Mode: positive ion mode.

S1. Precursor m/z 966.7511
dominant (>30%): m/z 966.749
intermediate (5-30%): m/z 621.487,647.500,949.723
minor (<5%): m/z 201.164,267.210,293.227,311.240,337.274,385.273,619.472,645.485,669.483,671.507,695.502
Ion formula C63H100NO6+; adduct and structure open. Class: Glycerolipids. Estimated probability 0.99. Observed at 9.8 min.

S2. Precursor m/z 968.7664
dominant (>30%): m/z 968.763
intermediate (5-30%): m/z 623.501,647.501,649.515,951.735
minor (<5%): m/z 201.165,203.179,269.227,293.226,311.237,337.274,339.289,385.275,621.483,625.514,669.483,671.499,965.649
Level 4: C63H102NO6+. Observed at 10.0 min.

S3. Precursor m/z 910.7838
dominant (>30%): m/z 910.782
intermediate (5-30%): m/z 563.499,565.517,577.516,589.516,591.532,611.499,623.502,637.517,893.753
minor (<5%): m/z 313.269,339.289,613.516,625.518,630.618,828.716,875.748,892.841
Ion formula C58H104NO6+; adduct and structure open. Class: Glycerolipids. Estimated probability 0.99. Observed at 10.4 min.

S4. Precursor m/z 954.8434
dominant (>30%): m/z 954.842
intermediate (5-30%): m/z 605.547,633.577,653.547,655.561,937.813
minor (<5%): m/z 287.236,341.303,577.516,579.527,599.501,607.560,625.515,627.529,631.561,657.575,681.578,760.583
Level 4: C61H112NO6+. Observed at 10.9 min.

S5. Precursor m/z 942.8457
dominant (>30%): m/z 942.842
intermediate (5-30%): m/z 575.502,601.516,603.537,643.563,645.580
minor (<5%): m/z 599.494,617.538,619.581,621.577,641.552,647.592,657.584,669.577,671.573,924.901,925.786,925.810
[M+NH4]+ of TG 57:4, C60H108O6 (rule-based lipid annotation). Observed at 11.0 min.

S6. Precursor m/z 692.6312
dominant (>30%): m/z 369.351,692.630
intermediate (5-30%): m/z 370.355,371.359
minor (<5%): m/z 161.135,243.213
[M+NH4]+ of CE 20:3, C47H78O2 (rule-based lipid annotation). Observed at 11.2 min.

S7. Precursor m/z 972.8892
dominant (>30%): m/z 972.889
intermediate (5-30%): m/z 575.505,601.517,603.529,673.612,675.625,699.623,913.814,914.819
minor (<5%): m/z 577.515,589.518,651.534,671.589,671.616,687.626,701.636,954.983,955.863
Precursor ion composition C62H118NO6+; no structure assigned. Observed at 11.3 min.

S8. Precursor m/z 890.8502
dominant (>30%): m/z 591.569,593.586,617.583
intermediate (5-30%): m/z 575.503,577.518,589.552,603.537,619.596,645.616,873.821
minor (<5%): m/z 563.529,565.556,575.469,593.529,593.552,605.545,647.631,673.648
Ion formula C57H112NO5+; adduct and structure open. Class: Glycerolipids. Estimated probability 0.99. Observed at 11.3 min.

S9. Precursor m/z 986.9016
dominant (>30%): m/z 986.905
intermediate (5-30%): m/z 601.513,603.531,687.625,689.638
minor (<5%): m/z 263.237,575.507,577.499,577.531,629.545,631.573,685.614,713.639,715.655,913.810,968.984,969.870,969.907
Formula only (level 4): ion C63H120NO6+; adduct uncertain. Observed at 11.4 min.

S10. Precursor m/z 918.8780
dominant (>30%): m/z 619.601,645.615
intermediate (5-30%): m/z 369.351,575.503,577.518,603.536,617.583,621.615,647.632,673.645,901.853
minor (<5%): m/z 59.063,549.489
Ion formula C59H116NO5+; adduct and structure open. Class: Glycerolipids. Estimated probability 0.99. Observed at 11.5 min.

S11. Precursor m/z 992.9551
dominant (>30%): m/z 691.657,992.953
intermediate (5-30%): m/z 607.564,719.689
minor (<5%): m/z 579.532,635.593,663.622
triacylglycerol; TG 60:0; C63H122O6; [M+NH4]+. Observed at 12.2 min.

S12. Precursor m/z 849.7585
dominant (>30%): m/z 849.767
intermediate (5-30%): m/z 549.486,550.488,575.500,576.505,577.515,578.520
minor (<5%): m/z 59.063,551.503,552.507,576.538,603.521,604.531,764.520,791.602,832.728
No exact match. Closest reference: TG 50:2 ([M+NH4]+ 848.7702), shifted by +0.9952 (+N -CH). Formula C52H97NO6, [M+NH4]+. The scaffold is a hypothesis. Observed at 13.4 min.

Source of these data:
Species: Homo sapiens
Sample metadata: method: positive mode QTOF; clinical group: bipolar disorder (type I); material: fasted plasma
Data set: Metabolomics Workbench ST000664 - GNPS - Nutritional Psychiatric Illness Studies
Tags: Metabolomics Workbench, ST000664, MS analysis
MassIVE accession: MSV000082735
